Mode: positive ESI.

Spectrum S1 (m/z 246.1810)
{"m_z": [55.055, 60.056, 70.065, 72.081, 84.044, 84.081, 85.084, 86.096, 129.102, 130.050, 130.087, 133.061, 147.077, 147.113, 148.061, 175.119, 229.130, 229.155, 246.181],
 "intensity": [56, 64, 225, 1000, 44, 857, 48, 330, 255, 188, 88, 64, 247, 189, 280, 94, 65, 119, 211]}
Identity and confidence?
Likely formula C11H23N3O3 ([M+H]+, ion C11H24N3O3+). RT 0.3 min.
Peak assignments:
- m/z 55.055 C4H7+ loss of C7H17N3O3
- m/z 70.065 C4H8N+ loss of C7H16N2O3
- m/z 72.081 C4H10N+ loss of C7H14N2O3
- m/z 84.044 C4H6NO+ loss of C7H18N2O2
- m/z 84.081 C5H10N+ loss of C6H14N2O3
- m/z 86.096 C5H12N+ loss of C6H12N2O3
- m/z 129.102 C6H13N2O+ loss of C5H11NO2
- m/z 130.050 C5H8NO3+ loss of C6H16N2
- m/z 130.087 C6H12NO2+ loss of C5H12N2O
- m/z 133.061 C4H9N2O3+ loss of C7H15N
- m/z 147.077 C5H11N2O3+ loss of C6H13N
- m/z 147.113 C6H15N2O2+ loss of C5H9NO
- m/z 229.155 C11H21N2O3+ loss of NH3
- m/z 246.181 C11H24N3O3+ (precursor)
Possible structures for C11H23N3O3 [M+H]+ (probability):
- Valyllysine, CC(C)C(N)C(=O)NC(CCCCN)C(=O)O 0.39
- Lysylvaline, CC(C)C(NC(=O)C(N)CCCCN)C(=O)O 0.05
- none of these 0.56

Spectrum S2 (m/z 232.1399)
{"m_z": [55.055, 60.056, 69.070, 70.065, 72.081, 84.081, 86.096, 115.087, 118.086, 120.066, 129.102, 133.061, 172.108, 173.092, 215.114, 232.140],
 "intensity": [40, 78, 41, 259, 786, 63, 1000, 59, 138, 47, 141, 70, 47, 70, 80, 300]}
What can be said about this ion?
Likely formula C8H17N5O3 ([M+H]+, ion C8H18N5O3+). RT 0.3 min.
Peak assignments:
- m/z 55.055 C4H7+ loss of C4H11N5O3
- m/z 69.070 C5H9+ loss of C3H9N5O3
- m/z 70.065 C4H8N+ loss of C4H10N4O3
- m/z 72.081 C4H10N+ loss of C4H8N4O3
- m/z 84.081 C5H10N+ loss of C3H8N4O3
- m/z 86.096 C5H12N+ loss of C3H6N4O3
- m/z 115.087 C5H11N2O+ loss of C3H7N3O2
- m/z 118.086 C5H12NO2+ loss of C3H6N4O
- m/z 120.066 C4H10NO3+ loss of C4H8N4
- m/z 129.102 C6H13N2O+ loss of C2H5N3O2
- m/z 133.061 C4H9N2O3+ loss of C4H9N3
- m/z 172.108 C7H14N3O2+ loss of CH4N2O
- m/z 173.092 C7H13N2O3+ loss of CH5N3
- m/z 215.114 C8H15N4O3+ loss of NH3
- m/z 232.140 C8H18N5O3+ (precursor)
Possible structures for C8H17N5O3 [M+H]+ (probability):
- Gly-Arg, N=C(N)NCCCC(NC(=O)CN)C(=O)O 0.33
- Arginylglycine, N=C(N)NCCCC(N)C(=O)NCC(=O)O 0.07
- none of these 0.60

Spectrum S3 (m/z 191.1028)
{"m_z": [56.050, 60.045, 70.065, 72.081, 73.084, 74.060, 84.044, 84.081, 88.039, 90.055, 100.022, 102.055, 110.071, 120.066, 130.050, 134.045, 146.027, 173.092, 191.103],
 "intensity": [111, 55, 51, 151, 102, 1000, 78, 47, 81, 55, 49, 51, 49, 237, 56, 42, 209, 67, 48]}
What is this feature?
Likely formula C7H14N2O4 ([M+H]+, ion C7H15N2O4+). Likely class: Carboxylic acids and derivatives. RT 0.3 min.
Peak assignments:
- m/z 56.050 C3H6N+ loss of C4H9NO4
- m/z 60.045 C2H6NO+ loss of C5H9NO3
- m/z 70.065 C4H8N+ loss of C3H7NO4
- m/z 72.081 C4H10N+ loss of C3H5NO4
- m/z 74.060 C3H8NO+ loss of C4H7NO3
- m/z 84.044 C4H6NO+ loss of C3H9NO3
- m/z 84.081 C5H10N+ loss of C2H5NO4
- m/z 88.039 C3H6NO2+ loss of C4H9NO2
- m/z 90.055 C3H8NO2+ loss of C4H7NO2
- m/z 102.055 C4H8NO2+ loss of C3H7NO2
- m/z 120.066 C4H10NO3+ loss of C3H5NO
- m/z 130.050 C5H8NO3+ loss of C2H7NO
- m/z 134.045 C4H8NO4+ loss of C3H7N
- m/z 173.092 C7H13N2O3+ loss of H2O
- m/z 191.103 C7H15N2O4+ (precursor)
Possible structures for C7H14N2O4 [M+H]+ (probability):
- alanyl-threonine, CC(N)C(=O)NC(C(=O)O)C(C)O 0.41
- none of these 0.59

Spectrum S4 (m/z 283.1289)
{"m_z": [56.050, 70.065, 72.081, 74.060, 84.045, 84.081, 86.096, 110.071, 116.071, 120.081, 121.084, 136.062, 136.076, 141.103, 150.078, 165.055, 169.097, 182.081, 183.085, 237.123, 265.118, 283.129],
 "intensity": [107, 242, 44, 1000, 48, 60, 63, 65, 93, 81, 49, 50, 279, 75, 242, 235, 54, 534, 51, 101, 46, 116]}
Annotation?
Composition C13H19N2O5+; not identified further. RT 0.5 min.
Peak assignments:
- m/z 56.050 C3H6N+
- m/z 70.065 C4H8N+
- m/z 72.081 C4H10N+
- m/z 74.060 C3H8NO+
- m/z 84.045 C4H6NO+ loss of C9H13NO4
- m/z 84.081 C5H10N+ loss of C8H9NO5
- m/z 86.096 C5H12N+ loss of C8H7NO5
- m/z 116.071 C5H10NO2+ loss of C8H9NO3
- m/z 120.081 C8H10N+ loss of C5H9NO5
- m/z 136.076 C8H10NO+ loss of C5H9NO4
- m/z 141.103 C7H13N2O+ loss of C6H6O4
- m/z 165.055 C9H9O3+ loss of C4H10N2O2
- m/z 169.097 C8H13N2O2+ loss of C5H6O3
- m/z 182.081 C9H12NO3+ loss of C4H7NO2
- m/z 237.123 C12H17N2O3+ loss of CH2O2
- m/z 265.118 C13H17N2O4+ loss of H2O
- m/z 283.129 C13H19N2O5+ (precursor)

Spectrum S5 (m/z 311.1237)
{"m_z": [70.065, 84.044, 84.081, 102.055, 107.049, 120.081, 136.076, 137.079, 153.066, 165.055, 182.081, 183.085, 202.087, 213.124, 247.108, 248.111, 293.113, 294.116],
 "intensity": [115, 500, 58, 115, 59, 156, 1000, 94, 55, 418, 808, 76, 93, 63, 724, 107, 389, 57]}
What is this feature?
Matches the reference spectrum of alpha-Glutamyl-Tyrosine. Formula C14H18N2O6, ion [M+H]+, structure NC(CCC(=O)O)C(=O)NC(Cc1ccc(O)cc1)C(=O)O. RT 0.5 min.
Peak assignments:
- m/z 84.044 C4H6NO+
- m/z 84.081 C5H10N+
- m/z 102.055 C4H8NO2+ (piece *C(N)CCC(=O)O)
- m/z 107.049 C7H7O+ hydroxybenzyl
- m/z 120.081 C8H10N+ phenylalanine immonium
- m/z 136.076 C8H10NO+ tyrosine immonium
- m/z 153.066 C7H9N2O2+ loss of C7H10O4
- m/z 165.055 C9H9O3+ (piece *C(Cc1ccc(O)cc1)C(=O)O)
- m/z 182.081 C9H12NO3+ (piece *NC(Cc1ccc(O)cc1)C(=O)O)
- m/z 202.087 C12H12NO2+ loss of C2H7NO4
- m/z 213.124 C10H17N2O3+ loss of C4H2O3
- m/z 247.108 C13H15N2O3+ loss of CH2O2 + H2O
- m/z 293.113 C14H17N2O5+ loss of H2O

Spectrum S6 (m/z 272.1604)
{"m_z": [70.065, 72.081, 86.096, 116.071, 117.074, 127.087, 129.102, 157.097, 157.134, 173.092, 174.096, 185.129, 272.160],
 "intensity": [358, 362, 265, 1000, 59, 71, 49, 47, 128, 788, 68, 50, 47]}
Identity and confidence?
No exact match. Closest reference: H-Gly-Gly-Pro-OH, NCC(=O)NCC(=O)N1CCCC1C(=O)O ([M+H]+ 230.1135), shifted by +42.0470 (+C3H6). Formula C12H21N3O4, [M+H]+. Treat the relationship as a lead only. RT 0.5 min.
Peak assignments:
- m/z 70.065 C4H8N+
- m/z 116.071 C5H10NO2+ loss of C7H12N2O2
- m/z 127.087 C6H11N2O+ loss of C6H11NO3
- m/z 129.102 C6H13N2O+ loss of C6H9NO3
- m/z 157.097 C7H13N2O2+ loss of C5H9NO2
- m/z 173.092 C7H13N2O3+ loss of C5H9NO
- m/z 272.160 C12H22N3O4+ (precursor)

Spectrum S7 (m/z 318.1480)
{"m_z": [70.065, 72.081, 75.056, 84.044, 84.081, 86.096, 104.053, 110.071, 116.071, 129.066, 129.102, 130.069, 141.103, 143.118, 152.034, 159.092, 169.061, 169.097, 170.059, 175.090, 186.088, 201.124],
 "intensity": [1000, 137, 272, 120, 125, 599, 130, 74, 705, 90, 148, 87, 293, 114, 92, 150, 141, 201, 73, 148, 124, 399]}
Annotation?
Likely formula C13H23N3O4S ([M+H]+, ion C13H24N3O4S+). RT 0.6 min.
Peak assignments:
- m/z 70.065 C4H8N+
- m/z 72.081 C4H10N+
- m/z 75.056 C2H7N2O+
- m/z 84.044 C4H6NO+
- m/z 84.081 C5H10N+
- m/z 86.096 C5H12N+
- m/z 104.053 C4H10NS+
- m/z 110.071 C5H8N3+
- m/z 116.071 C5H10NO2+
- m/z 129.066 C5H9N2O2+ loss of C8H15NO2S
- m/z 129.102 C6H13N2O+ loss of C7H11NO3S
- m/z 130.069 C6H12NS+ loss of C7H12N2O4
- m/z 141.103 C7H13N2O+ loss of C6H11NO3S
- m/z 143.118 C7H15N2O+ loss of C6H9NO3S
- m/z 152.034 C7H6NO3+ loss of C6H18N2OS
- m/z 159.092 C10H11N2+ loss of C3H13NO4S
- m/z 169.061 C7H9N2O3+ loss of C6H15NOS
- m/z 169.097 C8H13N2O2+ loss of C5H11NO2S
- m/z 175.090 C7H15N2OS+ loss of C6H9NO3
- m/z 186.088 C7H12N3O3+ loss of C6H12OS
- m/z 201.124 C9H17N2O3+ loss of C4H7NOS
Possible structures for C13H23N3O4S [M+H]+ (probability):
- Pro-Ala-Met, CSCCC(NC(=O)C(C)NC(=O)C1CCCN1)C(=O)O 0.54
- none of these 0.46

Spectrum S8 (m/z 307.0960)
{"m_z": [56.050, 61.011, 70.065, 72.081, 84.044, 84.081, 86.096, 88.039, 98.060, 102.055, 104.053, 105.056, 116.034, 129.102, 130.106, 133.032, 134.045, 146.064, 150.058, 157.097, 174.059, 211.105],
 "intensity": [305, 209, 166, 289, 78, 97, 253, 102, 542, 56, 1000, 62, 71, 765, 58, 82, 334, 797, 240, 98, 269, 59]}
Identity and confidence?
Likely formula C11H18N2O6S ([M+H]+, ion C11H19N2O6S+). RT 0.9 min.
Peak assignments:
- m/z 56.050 C3H6N+
- m/z 61.011 C2H5S+
- m/z 70.065 C4H8N+
- m/z 72.081 C4H10N+
- m/z 84.044 C4H6NO+
- m/z 84.081 C5H10N+
- m/z 86.096 C5H12N+
- m/z 88.039 C3H6NO2+
- m/z 98.060 C5H8NO+
- m/z 102.055 C4H8NO2+
- m/z 104.053 C4H10NS+
- m/z 116.034 C4H6NO3+ loss of C7H13NO3S
- m/z 129.102 C6H13N2O+ loss of C5H6O5S
- m/z 133.032 C5H9O2S+ loss of C6H10N2O4
- m/z 134.045 C4H8NO4+ loss of C7H11NO2S
- m/z 146.064 C6H12NOS+ loss of C5H7NO5
- m/z 150.058 C5H12NO2S+ loss of C6H7NO4
- m/z 157.097 C7H13N2O2+ loss of C4H6O4S
- m/z 174.059 C7H12NO2S+ loss of C4H7NO4
Possible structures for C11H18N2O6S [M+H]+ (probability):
- CSCCC(NC(C)=O)C(=O)NC(CC(=O)O)C(=O)O (in silico) 0.19
- none of these 0.81

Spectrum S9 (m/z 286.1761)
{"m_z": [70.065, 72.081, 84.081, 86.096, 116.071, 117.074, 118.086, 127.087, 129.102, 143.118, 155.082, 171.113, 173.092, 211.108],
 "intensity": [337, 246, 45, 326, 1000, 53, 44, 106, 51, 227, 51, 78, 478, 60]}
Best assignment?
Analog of H-Gly-Gly-Pro-OH (NCC(=O)NCC(=O)N1CCCC1C(=O)O); mass difference +56.0626, +C4H8. Likely C13H23N3O4, observed as [M+H]+. Treat the relationship as a lead only. RT 1.0 min.
Peak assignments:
- m/z 70.065 C4H8N+
- m/z 116.071 C5H10NO2+ loss of C8H14N2O2
- m/z 127.087 C6H11N2O+ loss of C7H13NO3
- m/z 143.118 C7H15N2O+ loss of C6H9NO3
- m/z 155.082 C7H11N2O2+ loss of C6H13NO2
- m/z 171.113 C8H15N2O2+ loss of C5H9NO2
- m/z 173.092 C7H13N2O3+ loss of C6H11NO

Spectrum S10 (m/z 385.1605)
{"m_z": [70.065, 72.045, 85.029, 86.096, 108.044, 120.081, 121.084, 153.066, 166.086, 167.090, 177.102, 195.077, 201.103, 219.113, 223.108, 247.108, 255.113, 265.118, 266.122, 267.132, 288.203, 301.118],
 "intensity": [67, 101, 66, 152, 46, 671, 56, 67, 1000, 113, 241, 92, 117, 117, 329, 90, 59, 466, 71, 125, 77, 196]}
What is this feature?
Likely formula C17H24N2O8 ([M+H]+, ion C17H25N2O8+). Likely class: Carboxylic acids and derivatives. RT 1.3 min.
Peak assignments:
- m/z 70.065 C4H8N+
- m/z 72.045 C3H6NO+
- m/z 85.029 C4H5O2+
- m/z 86.096 C5H12N+
- m/z 108.044 C6H6NO+
- m/z 120.081 C8H10N+
- m/z 153.066 C7H9N2O2+
- m/z 166.086 C9H12NO2+
- m/z 177.102 C10H13N2O+
- m/z 195.077 C9H11N2O3+ loss of C8H14O5
- m/z 201.103 C12H13N2O+ loss of C5H12O7
- m/z 219.113 C12H15N2O2+ loss of C5H10O6
- m/z 223.108 C11H15N2O3+ loss of C6H10O5
- m/z 247.108 C13H15N2O3+ loss of C4H10O5
- m/z 255.113 C15H15N2O2+ loss of C2H10O6
- m/z 265.118 C13H17N2O4+ loss of C4H8O4
- m/z 301.118 C16H17N2O4+ loss of CH8O4
Possible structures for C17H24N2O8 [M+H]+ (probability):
- O=C(CNC1OC(CO)C(O)C(O)C1O)NC(Cc1ccccc1)C(=O)O (in silico) 0.15
- NCC(=O)NC(Cc1ccccc1)C(=O)OC1OC(CO)C(O)C(O)C1O (in silico) 0.03
- none of these 0.82

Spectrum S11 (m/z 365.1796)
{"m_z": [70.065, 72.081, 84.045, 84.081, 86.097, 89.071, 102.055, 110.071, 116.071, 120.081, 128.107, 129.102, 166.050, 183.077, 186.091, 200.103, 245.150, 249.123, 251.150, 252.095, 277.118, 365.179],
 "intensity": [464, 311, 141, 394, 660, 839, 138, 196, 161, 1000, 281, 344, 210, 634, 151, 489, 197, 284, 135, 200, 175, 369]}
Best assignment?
Likely formula C15H26N4O5 ([M+Na]+, ion C15H26N4NaO5+). Another ion of the same compound would help confirm this. RT 1.4 min.
Peak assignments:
- m/z 70.065 C4H8N+
- m/z 72.081 C4H10N+
- m/z 84.045 C4H6NO+
- m/z 84.081 C5H10N+
- m/z 86.097 C5H12N+
- m/z 89.071 C3H9N2O+
- m/z 102.055 C4H8NO2+
- m/z 110.071 C5H8N3+
- m/z 116.071 C5H10NO2+
- m/z 120.081 C8H10N+
- m/z 128.107 C7H14NO+
- m/z 129.102 C6H13N2O+
- m/z 166.050 C8H8NO3+ loss of C7H18N3NaO2
- m/z 183.077 C8H11N2O3+ loss of C7H15N2NaO2
- m/z 186.091 C12H12NO+ loss of C3H14N3NaO4
- m/z 200.103 C8H14N3O3+ loss of C7H12NNaO2
- m/z 245.150 C11H21N2O4+ loss of C4H5N2NaO
- m/z 249.123 C13H17N2O3+ loss of C2H9N2NaO2
- m/z 252.095 C9H15N3NaO4+ loss of C6H11NO
- m/z 277.118 C14H17N2O4+ loss of CH9N2NaO
- m/z 365.179 C15H26N4NaO5+ (precursor)

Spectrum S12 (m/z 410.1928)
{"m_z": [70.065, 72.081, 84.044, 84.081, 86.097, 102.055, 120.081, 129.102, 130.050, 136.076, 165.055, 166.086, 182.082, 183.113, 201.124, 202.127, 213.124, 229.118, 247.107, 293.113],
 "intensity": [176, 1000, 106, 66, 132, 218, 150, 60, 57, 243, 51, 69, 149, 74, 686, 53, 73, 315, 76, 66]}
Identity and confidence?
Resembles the [M+H]+ spectrum of Glu-Val-Phe (CC(C)C(NC(=O)C(N)CCC(=O)O)C(=O)NC(Cc1ccccc1)C(=O)O, m/z 394.1973); the precursor differs by +O. So [M+H]+ of C19H27N3O7. The link is tentative. RT 1.5 min.
Peak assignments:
- m/z 70.065 C4H8N+
- m/z 72.081 C4H10N+
- m/z 84.044 C4H6NO+
- m/z 84.081 C5H10N+
- m/z 86.097 C5H12N+
- m/z 102.055 C4H8NO2+
- m/z 120.081 C8H10N+
- m/z 129.102 C6H13N2O+
- m/z 130.050 C5H8NO3+
- m/z 136.076 C8H10NO+
- m/z 165.055 C9H9O3+
- m/z 166.086 C9H12NO2+
- m/z 182.082 C9H12NO3+
- m/z 183.113 C9H15N2O2+
- m/z 201.124 C9H17N2O3+
- m/z 213.124 C10H17N2O3+ loss of C9H11NO4
- m/z 229.118 C10H17N2O4+ loss of C9H11NO3

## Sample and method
Source: Parabacteroides merdae
MS platform: Q Exactive
Preparation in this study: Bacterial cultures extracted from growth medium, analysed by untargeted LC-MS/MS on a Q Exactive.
This injection: strain: G000433955 | Parabacteroides merdae CL03T12C32; treatment: bile acids added; material: bacterial culture; time: 72 h
Dataset: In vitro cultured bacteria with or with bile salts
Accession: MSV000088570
